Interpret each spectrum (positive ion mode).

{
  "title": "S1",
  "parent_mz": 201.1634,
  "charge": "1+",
  "ions": {"91.055": [40, "C7H7+"], "95.085": [26, "C7H11+"], "105.069": [62, "C8H9+ loss of C7H12"], "115.053": 22, "117.069": [29, "C9H9+ loss of C6H12"], "119.085": [54, "C9H11+ loss of C6H10"], "128.062": 33, "129.070": [59, "C10H9+ loss of C5H12"], "130.078": [35, "C10H10+•"], "131.086": [73, "C10H11+ loss of C5H10"], "133.101": [28, "C10H13+ loss of C5H8"], "142.076": 42, "143.085": [55, "C11H11+ loss of C4H10"], "144.092": 40, "145.100": [100, "C11H13+ loss of C4H8"], "147.115": 32, "156.090": 17, "157.101": [38, "C12H13+ loss of C3H8"], "158.107": 19, "159.116": [74, "C12H15+ loss of C3H6"], "171.114": 26, "201.165": [21, "precursor"]}
}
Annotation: Ion formula C15H21+; adduct and structure open. (p = 1.00). RT = 247 s

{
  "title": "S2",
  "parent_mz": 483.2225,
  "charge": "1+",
  "ions": {"107.085": [7, "C8H11+"], "109.028": [11, "C6H5O2+"], "119.086": [7, "C9H11+"], "121.101": [8, "C9H13+"], "127.039": [24, "C6H7O3+"], "133.101": [21, "C10H13+"], "135.080": [9, "C9H11O+"], "145.049": [9, "C6H9O4+"], "147.117": [7, "C11H15+"], "149.096": [100, "C10H13O+"], "150.099": 11, "159.028": [13, "C6H7O5+"], "159.117": [6, "C12H15+"], "161.096": [21, "C11H13O+"], "175.112": [9, "C12H15O+"], "175.147": [8, "C13H19+"], "189.054": [12, "C11H9O3+"], "189.163": [9, "C14H21+"], "199.149": [9, "C15H19+"], "217.158": [64, "C15H21O+"], "218.161": 12, "235.169": [7, "C15H23O2+"]}
}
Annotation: Ion formula C24H35O10+; adduct and structure open. (p = 0.98). RT = 249 s

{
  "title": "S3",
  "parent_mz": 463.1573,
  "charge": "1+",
  "ions": {"127.039": [1, "C6H7O3+"], "189.055": [2, "C11H9O3+"], "190.058": 1, "191.062": 1, "196.112": 1, "201.164": [1, "C15H21+"], "212.044": 1, "228.087": 1, "261.110": [1, "C13H18NaO4+"], "283.093": [12, "C15H16NaO4+"], "284.097": 2, "301.074": 2, "301.104": [6, "C15H18NaO5+"], "302.108": 1, "343.115": [3, "C17H20NaO6+"], "373.126": [5, "C18H22NaO7+ loss of C3H6O3"], "374.129": 1, "403.135": [8, "C19H24NaO8+ loss of C2H4O2"], "404.141": 2, "445.146": [6, "C21H26NaO9+ loss of H2O"], "446.148": 1, "463.157": [100, "precursor"]}
}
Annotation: Likely formula C21H28O10 ([M+Na]+, ion C21H28NaO10+). (p = 0.97). RT = 246 s

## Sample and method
Source given for the study: food metagenome
Acquired on: maXis
This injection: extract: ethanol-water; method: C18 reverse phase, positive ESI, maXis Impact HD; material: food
Project: GFOP - Food - Plate1-26;28
